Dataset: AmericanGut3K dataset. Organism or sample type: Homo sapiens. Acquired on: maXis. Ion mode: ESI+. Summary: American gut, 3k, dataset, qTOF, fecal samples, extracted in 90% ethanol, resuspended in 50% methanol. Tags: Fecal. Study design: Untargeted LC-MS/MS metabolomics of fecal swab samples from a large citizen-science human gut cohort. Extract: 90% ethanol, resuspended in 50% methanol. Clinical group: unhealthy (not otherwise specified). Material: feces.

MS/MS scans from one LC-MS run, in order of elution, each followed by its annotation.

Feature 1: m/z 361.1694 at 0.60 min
m/z 361.1708 (100) [precursor]
m/z 248.0869 (63) [C8H14N3O6+ (C6H11NO lost)]
m/z 86.0961 (24) [C5H12N+]
m/z 133.0594 (17) [C4H9N2O3+]
m/z 231.0618 (17) [C11H9N3O3+•]
m/z 229.1154 (14)
m/z 249.0911 (7)
m/z 344.1422 (7) [C14H22N3O7+ (NH3 lost)]
m/z 230.0756 (6) [C8H12N3O5+ (C6H13NO2 lost)]
m/z 185.0537 (6) [C7H9N2O4+ (C7H16N2O3 lost)]
Call: Likely formula C14H24N4O7 ([M+H]+, ion C14H25N4O7+). Estimated probability 0.98.

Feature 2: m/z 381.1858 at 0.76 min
m/z 345.1649 (100) [C15H25N2O7+ (2 H2O lost)]
m/z 297.1424 (73) [C14H21N2O5+ (CH8O4 lost)]
m/z 363.1742 (48) [C15H27N2O8+ (H2O lost)]
m/z 347.1253 (32)
m/z 230.1399 (28) [C14H18N2O+•]
m/z 346.1689 (27)
m/z 365.1405 (23)
m/z 381.1823 (20) [precursor]
m/z 216.0861 (17) [C9H14NO5+ (C6H15NO4 lost)]
m/z 298.1484 (16)
Call: Likely formula C15H28N2O9 ([M+H]+, ion C15H29N2O9+). Estimated probability 0.95.

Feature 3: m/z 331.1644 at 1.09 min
m/z 166.0855 (100) [C9H12NO2+ (C9H11NO2 lost)]
m/z 120.0797 (68) [C8H10N+]
m/z 167.0893 (13)
m/z 329.1822 (9)
m/z 121.0836 (6)
m/z 182.1268 (5)
Call: Ion formula C18H23N2O4+; adduct and structure open. Estimated probability 1.00.

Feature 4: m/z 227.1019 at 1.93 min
m/z 227.1014 (100) [precursor]
m/z 116.0700 (51) [C5H10NO2+ (C5H5NO2 lost)]
m/z 209.0908 (34) [C10H13N2O3+ (H2O lost)]
m/z 84.0437 (20) [C4H6NO+ (C6H9NO3 lost)]
m/z 181.0948 (14)
m/z 210.0975 (4)
m/z 211.1060 (3)
m/z 117.0723 (3)
Call: C10H14N2O4, [M+H]+: PyroGlu-Pro or an isomer (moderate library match). C1CC(C(=O)N2CCCC2C(=O)O)NC1=O

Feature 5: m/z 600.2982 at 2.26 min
m/z 600.2983 (100) [precursor]
m/z 261.1555 (22)
m/z 129.1017 (14) [C6H13N2O+]
m/z 147.1119 (8) [C6H15N2O2+]
m/z 376.1830 (7)
m/z 197.1298 (7)
m/z 262.1381 (6) [C10H20N3O5+]
m/z 226.1193 (6)
m/z 244.1300 (4)
m/z 185.0550 (4)
Call: Likely formula C25H41N7O10 ([M+H]+, ion C25H42N7O10+). Estimated probability 0.96.
Ranked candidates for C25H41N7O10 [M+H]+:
- CCC(C)C(NC(=O)C1CCC(=O)N1)C(=O)NC(CC(=O)O)C(=O)NC(CC(N)=O)C(=O)NC(CCCCN)C(=O)O (in silico) (0.15)
- other (0.85)

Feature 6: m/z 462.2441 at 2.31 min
m/z 462.2440 (100) [precursor]
m/z 426.2215 (70) [C20H32N3O7+ (2 H2O lost)]
m/z 230.1382 (54) [C11H20NO4+]
m/z 444.2339 (28)
m/z 378.2030 (17)
m/z 427.2244 (17)
m/z 248.1483 (8) [C11H22NO5+]
m/z 212.1269 (8) [C11H18NO3+]
m/z 187.1069 (8) [C8H15N2O3+]
m/z 231.1414 (8)
Call: Likely formula C20H35N3O9 ([M+H]+, ion C20H36N3O9+). Estimated probability 0.94.
Ranked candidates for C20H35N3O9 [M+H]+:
- CCC(C)C(NCC(=O)C(O)C(O)C(O)CO)C(=O)N1CCCC1C(=O)NC(C)C(=O)O (in silico) (0.09)
- CC(C)CC(NCC(=O)C(O)C(O)C(O)CO)C(=O)N1CCCC1C(=O)NC(C)C(=O)O (in silico) (0.09)
- other (0.82)

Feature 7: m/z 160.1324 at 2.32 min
m/z 160.1321 (100) [precursor]
m/z 142.1216 (81) [C8H16NO+ (H2O lost)]
m/z 125.0947 (17) [C8H13O+ (H2O + NH3 lost)]
m/z 143.1065 (14) [C8H15O2+ (NH3 lost)]
m/z 97.1000 (12) [C7H13+ (CH5NO2 lost)]
m/z 124.1105 (11) [C8H14N+ (2 H2O lost)]
m/z 83.0850 (9) [C6H11+ (C2H7NO2 lost)]
m/z 139.0506 (7)
m/z 148.0568 (5)
m/z 107.0851 (4)
Call: [M+H]+ of Pregabalin (C8H17NO2); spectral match. CC(C)CC(CN)CC(=O)O

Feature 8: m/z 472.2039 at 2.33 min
m/z 248.0872 (100)
m/z 472.2035 (52) [precursor]
m/z 133.0591 (40) [C4H9N2O3+]
m/z 197.1267 (35) [C10H17N2O2+]
m/z 231.1667 (29)
m/z 231.0617 (28) [C11H9N3O3+•]
m/z 230.0764 (22) [C8H12N3O5+]
m/z 455.1827 (16)
m/z 185.0541 (13) [C7H9N2O4+]
m/z 198.1330 (13)
Call: Likely formula C19H29N5O9 ([M+H]+, ion C19H30N5O9+). Estimated probability 0.92.

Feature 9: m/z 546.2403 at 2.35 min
m/z 344.1818 (100)
m/z 546.2407 (96) [precursor]
m/z 227.1026 (42)
m/z 199.1073 (28) [C9H15N2O3+]
m/z 345.1823 (21)
m/z 229.1174 (16) [C11H13N6+]
m/z 528.2281 (12) [C26H29F3N7O2+ (H2O lost)]
m/z 429.1638 (10)
m/z 247.1273 (6) [C16H17F2+]
m/z 326.1736 (6)
Call: Best formula C26H30F3N7O3 as [M+H]+; not identified further.

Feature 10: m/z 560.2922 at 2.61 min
m/z 217.1179 (100) [C9H17N2O4+]
m/z 560.2919 (29) [precursor]
m/z 231.0980 (25) [C12H13N3O2+•]
m/z 203.1021 (17) [C8H15N2O4+]
m/z 344.1793 (9) [C15H26N3O6+]
m/z 218.1210 (9)
m/z 330.2029 (6)
m/z 213.1222 (6) [C10H17N2O3+]
m/z 86.0950 (5) [C5H12N+]
m/z 371.2271 (3)
Call: Likely formula C24H41N5O10 ([M+H]+, ion C24H42N5O10+). Estimated probability 0.98.
Ranked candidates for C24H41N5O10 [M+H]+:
- CCC(C)C(NC(=O)C(CCC(=O)O)NC(=O)C(N)C(C)O)C(=O)N1CCCC1C(=O)NC(C(=O)O)C(C)O (in silico) (0.12)
- CC(C)CC(NC(=O)C(CCC(=O)O)NC(=O)C(N)C(C)O)C(=O)N1CCCC1C(=O)NC(C(=O)O)C(C)O (in silico) (0.07)
- other (0.81)

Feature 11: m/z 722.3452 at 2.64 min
m/z 722.3448 (100) [precursor]
m/z 217.1178 (92)
m/z 704.3336 (70) [C40H43FN7O4+ (H2O lost)]
m/z 452.2020 (32)
m/z 339.1184 (29)
m/z 357.1293 (28)
m/z 705.3385 (23)
m/z 488.2213 (23)
m/z 311.1235 (19)
m/z 309.1090 (18)
Call: Formula only (level 4): C40H44FN7O5, [M+H]+.

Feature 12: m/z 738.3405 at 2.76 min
m/z 274.0921 (100)
m/z 292.1037 (51) [C9H15FN5O5+]
m/z 204.0843 (49)
m/z 186.0748 (24) [C8H12NO4+]
m/z 229.1241 (23)
m/z 138.0532 (22)
m/z 201.1225 (20) [C9H17N2O3+]
m/z 495.1795 (18)
m/z 126.0552 (18)
m/z 167.0339 (18)
Call: Formula C40H44FN7O6 ([M+H]+), rings plus double bonds: 22. No structure assigned.

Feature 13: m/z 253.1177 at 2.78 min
m/z 253.1178 (100) [precursor]
m/z 235.1071 (64) [C12H15N2O3+ (H2O lost)]
m/z 207.1121 (16) [C11H15N2O2+ (CH2O2 lost)]
m/z 161.1070 (15) [C10H13N2+ (C2H4O4 lost)]
m/z 147.0910 (13) [C9H11N2+ (C3H6O4 lost)]
m/z 236.1106 (9)
m/z 175.0856 (5) [C10H11N2O+ (C2H6O3 lost)]
m/z 193.0965 (4) [C10H13N2O2+ (C2H4O2 lost)]
m/z 189.1014 (4) [C11H13N2O+ (CH2O2 + H2O lost)]
m/z 217.0957 (4) [C12H13N2O2+ (2 H2O lost)]
Call: Likely formula C12H16N2O4 ([M+H]+, ion C12H17N2O4+). Estimated probability 0.99.
Ranked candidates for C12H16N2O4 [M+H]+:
- 3-ethyl-2,5-pyrazinedipropanoic acid, CCc1nc(CCC(=O)O)cnc1CCC(=O)O (0.43)
- Cc1nc(CCC(=O)O)c(C)nc1CCC(=O)O (0.11)
- O=C(O)CCCc1cnc(CCCC(=O)O)cn1 (in silico) (0.03)
- other (0.43)

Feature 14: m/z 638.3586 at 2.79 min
m/z 459.2800 (100) [C23H41NO8+•]
m/z 638.3591 (91) [precursor]
m/z 133.0849 (51) [C6H13O3+]
m/z 89.0585 (34) [C4H9O2+]
m/z 204.0879 (28)
m/z 415.2520 (26) [C18H39O10+]
m/z 481.2627 (23)
m/z 460.2787 (19)
m/z 177.1127 (18)
m/z 618.3367 (16)
Call: Ion formula C26H56NO16+; adduct and structure open. Estimated probability 0.90.

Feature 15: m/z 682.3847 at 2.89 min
m/z 682.3856 (100) [precursor]
m/z 503.3058 (80) [C25H45NO9+•]
m/z 133.0853 (24) [C6H13O3+]
m/z 204.0863 (24) [C8H14NO5+]
m/z 504.3069 (23)
m/z 89.0591 (17) [C4H9O2+]
m/z 177.1138 (15) [C11H15NO+•]
m/z 459.2795 (12)
m/z 525.2910 (11)
m/z 662.3566 (6)
Call: Ion formula C28H60NO17+; adduct and structure open. Estimated probability 0.95.

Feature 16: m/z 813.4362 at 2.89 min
m/z 813.4347 (100) [precursor]
m/z 312.1912 (42)
m/z 528.3034 (42) [C29H42N3O6+]
m/z 183.1498 (36)
m/z 217.1183 (34) [C10H13N6+]
m/z 211.1438 (27) [C11H19N2O2+]
m/z 318.1654 (20)
m/z 597.3234 (18)
m/z 294.1821 (11)
m/z 529.3084 (9)
Call: Likely formula C36H60N8O13 ([M+H]+, ion C36H61N8O13+). Estimated probability 0.93.

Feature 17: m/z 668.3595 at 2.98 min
m/z 422.2641 (100) [C25H34N4O2+•]
m/z 277.1904 (75)
m/z 668.3601 (73) [precursor]
m/z 452.2715 (41) [C32H35FN+]
m/z 230.1372 (37) [C11H20NO4+]
m/z 305.1856 (30)
m/z 650.3492 (24) [C39H45FN5O3+ (H2O lost)]
m/z 164.1060 (24) [C10H14NO+]
m/z 392.1933 (21) [C23H26N3O3+]
m/z 423.2661 (21)
Call: Formula C39H46FN5O4 ([M+H]+), rings plus double bonds: 19. No structure assigned.

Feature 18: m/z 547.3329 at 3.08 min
m/z 547.3326 (100) [precursor]
m/z 133.0850 (92) [C6H13O3+]
m/z 89.0586 (74) [C4H9O2+]
m/z 177.1113 (60) [C8H17O4+]
m/z 221.1375 (23) [C10H21O5+]
m/z 265.1637 (13) [C12H25O6+]
m/z 309.1898 (10) [C14H29O7+]
m/z 503.3058 (8)
m/z 353.2160 (7) [C16H33O8+ (C8H18O5 lost)]
m/z 87.0431 (7) [C4H7O2+]
Call: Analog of decaethylene glycol (OCCOCCOCCOCCOCCOCCOCCOCCOCCOCCO); mass difference +88.0524, +C4H8O2. (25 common, 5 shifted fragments) Ion C24H51O13+, neutral C24H50O13.

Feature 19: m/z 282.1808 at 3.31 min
m/z 282.1808 (100) [precursor]
m/z 156.0762 (93) [C6H10N3O2+ (C8H14O lost)]
m/z 110.0708 (70) [C5H8N3+ (C9H16O3 lost)]
m/z 236.1757 (10)
m/z 157.0793 (8)
m/z 111.0720 (7)
Call: [M+H]+ of C14H23N3O3; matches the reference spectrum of CCCCCCCC(=O)NC(Cc1c[nH]cn1)C(=O)O. Alternative with the same formula: His-C8:0 (CCCCCCCC(=O)NC(Cc1ncc[nH]1)C(=O)O).

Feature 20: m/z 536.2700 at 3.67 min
m/z 193.0487 (100) [C10H9O4+]
m/z 89.0588 (72) [C4H9O2+]
m/z 133.0850 (69) [C6H13O3+]
m/z 177.1112 (38) [C8H17O4+]
m/z 536.2719 (38) [precursor]
m/z 237.0757 (36)
m/z 519.2457 (35)
m/z 527.3076 (21)
m/z 149.0241 (20)
m/z 524.8284 (14)
Call: Likely formula C24H38O12 ([M+NH4]+, ion C24H42NO12+). Estimated probability 0.95.
Ranked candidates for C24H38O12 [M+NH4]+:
- O=C(O)c1ccccc1C(=O)OCCOCCOCCOCCOCCOCCOCCOCCO (in silico) (0.19)
- O=C(OCCOCCOCCOCCO)c1ccccc1C(=O)OCCOCCOCCOCCO (0.05)
- other (0.76)

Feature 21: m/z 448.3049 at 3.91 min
m/z 412.2836 (100) [C26H38NO3+ (2 H2O lost)]
m/z 337.2541 (35)
m/z 430.2943 (25) [C26H40NO4+ (H2O lost)]
m/z 319.2423 (24)
m/z 413.2853 (23)
m/z 133.0861 (19)
m/z 158.0804 (19) [C7H12NO3+]
m/z 89.0600 (17)
m/z 183.1158 (16) [C14H15+]
m/z 185.1308 (14) [C14H17+]
Call: Ion formula C26H42NO5+; adduct and structure open. Likely class: Steroids and steroid derivatives. Estimated probability 1.00.

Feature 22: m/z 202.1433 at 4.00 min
m/z 76.0383 (100) [C2H6NO2+ (C8H14O lost)]
m/z 127.1107 (88) [C8H15O+ (*C(=O)CCCCCCC)]
m/z 202.1438 (31) [precursor]
m/z 128.1146 (8)
m/z 109.1018 (5)
Call: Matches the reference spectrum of Capryloylglycine. Formula C10H19NO3, ion [M+H]+, structure CCCCCCCC(=O)NCC(=O)O.

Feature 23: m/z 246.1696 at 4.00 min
m/z 120.0653 (100) [C4H10NO3+ (C8H14O lost)]
m/z 102.0540 (45) [C4H8NO2+ (C8H16O2 lost)]
m/z 86.0929 (26)
m/z 246.1693 (21) [precursor]
m/z 127.1117 (18) [C8H15O+ (C4H9NO3 lost)]
m/z 124.0867 (11)
m/z 84.0440 (8) [C4H6NO+ (C8H18O3 lost)]
m/z 207.8768 (8)
m/z 123.1145 (7)
m/z 141.0613 (7)
Call: Ion formula C12H24NO4+; adduct and structure open. Estimated probability 1.00.

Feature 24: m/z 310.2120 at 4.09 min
m/z 310.2119 (100) [precursor]
m/z 156.0757 (60) [C6H10N3O2+ (C10H18O lost)]
m/z 110.0704 (41) [C5H8N3+]
m/z 264.2036 (9)
m/z 292.2013 (6) [C16H26N3O2+ (H2O lost)]
m/z 157.0800 (3)
m/z 308.2195 (3)
m/z 111.0747 (2)
Call: C16H27N3O3, seen as [M+H]+. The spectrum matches C10:0 N-Acyl Histidine, CCCCCCCCCC(=O)NC(Cc1c[nH]cn1)C(=O)O (MSI level 2). Could also be His-C10:0 (CCCCCCCCCC(=O)NC(Cc1ncc[nH]1)C(=O)O).

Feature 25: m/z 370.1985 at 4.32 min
m/z 229.1795 (100) [C13H25O3+ (C2H8NO4P lost)]
m/z 370.1985 (34) [precursor]
m/z 230.1821 (19)
m/z 352.1860 (18) [C15H31NO6P+ (H2O lost)]
m/z 309.1440 (9) [C13H26O6P+ (C2H7NO lost)]
m/z 353.1919 (7)
m/z 155.1469 (6)
m/z 295.2418 (5)
m/z 333.1434 (4)
m/z 85.1006 (4) [C6H13+]
Call: Lipid: LPE 10:0 (C15H32NO7P, [M+H]+).

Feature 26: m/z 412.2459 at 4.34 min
m/z 412.2458 (100) [precursor]
m/z 184.0724 (46) [C5H15NO4P+]
m/z 104.1063 (26) [C5H14NO+]
m/z 410.2357 (6)
m/z 86.0953 (4) [C5H12N+]
m/z 410.7407 (4)
m/z 124.9990 (4) [C2H6O4P+]
m/z 229.1785 (4) [C13H25O3+ (C5H14NO4P lost)]
m/z 394.2393 (4)
m/z 387.2042 (2)
Call: Lipid: LPC 10:0 (C18H38NO7P, [M+H]+).

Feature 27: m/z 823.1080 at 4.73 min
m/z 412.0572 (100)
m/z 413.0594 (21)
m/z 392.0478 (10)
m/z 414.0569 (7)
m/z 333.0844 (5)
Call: Ion formula C34H25F6N6O8S2+; adduct and structure open. Estimated probability 0.98.

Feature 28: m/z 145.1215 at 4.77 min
m/z 145.1216 (100) [precursor]
m/z 89.0587 (48)
m/z 103.0743 (21) [C5H11O2+ (C3H6 lost)]
m/z 75.0437 (4) [C3H7O2+ (C5H10 lost)]
m/z 83.0484 (3) [C5H7O+ (C3H10O lost)]
m/z 101.0580 (3)
m/z 87.0428 (3) [C4H7O2+ (C4H10 lost)]
m/z 107.0689 (2)
m/z 97.0999 (2) [C7H13+ (CH4O2 lost)]
m/z 125.0976 (2)
Call: Likely formula C8H16O2 ([M+H]+, ion C8H17O2+). Estimated probability 0.97.
Ranked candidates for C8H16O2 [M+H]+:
- octanoate, CCCCCCCC(=O)O (0.23)
- 6-Methylheptanoic acid, CC(C)CCCCC(=O)O (0.05)
- Methyl heptanoate, CCCCCCC(=O)OC (0.04)
- other (0.68)

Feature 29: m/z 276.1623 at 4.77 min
m/z 150.0577 (100) [C5H12NO2S+ (*NC(CCSC)C(=O)O)]
m/z 104.0516 (36) [C4H10NS+ (C9H16O3 lost)]
m/z 228.1583 (20) [C12H22NO3+ (CH4S lost)]
m/z 133.0312 (13) [C5H9O2S+ (*C(CCSC)C(=O)O)]
m/z 276.1608 (9) [precursor]
m/z 127.1102 (9) [C8H15O+ (*C(=O)CCCCCCC)]
m/z 151.0603 (5)
m/z 182.1544 (4)
m/z 230.1559 (4) [C12H24NOS+ (CH2O2 lost)]
Call: Met-C8:0, C13H25NO3S, [M+H]+, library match (level 2). SMILES CCCCCCCC(=O)NC(CCSC)C(=O)O

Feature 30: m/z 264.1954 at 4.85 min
m/z 121.0639 (100) [C8H9O+ (C8H17NO lost)]
m/z 264.1951 (98) [precursor]
m/z 138.0904 (55) [C8H12NO+ (C8H14O lost)]
m/z 122.0671 (9)
m/z 139.0937 (5)
m/z 127.1110 (4) [C8H15O+ (C8H11NO lost)]
Call: Level 2: C16H25NO2 | [M+H]+ | CCCCCCCC(=O)NCCc1ccc(O)cc1
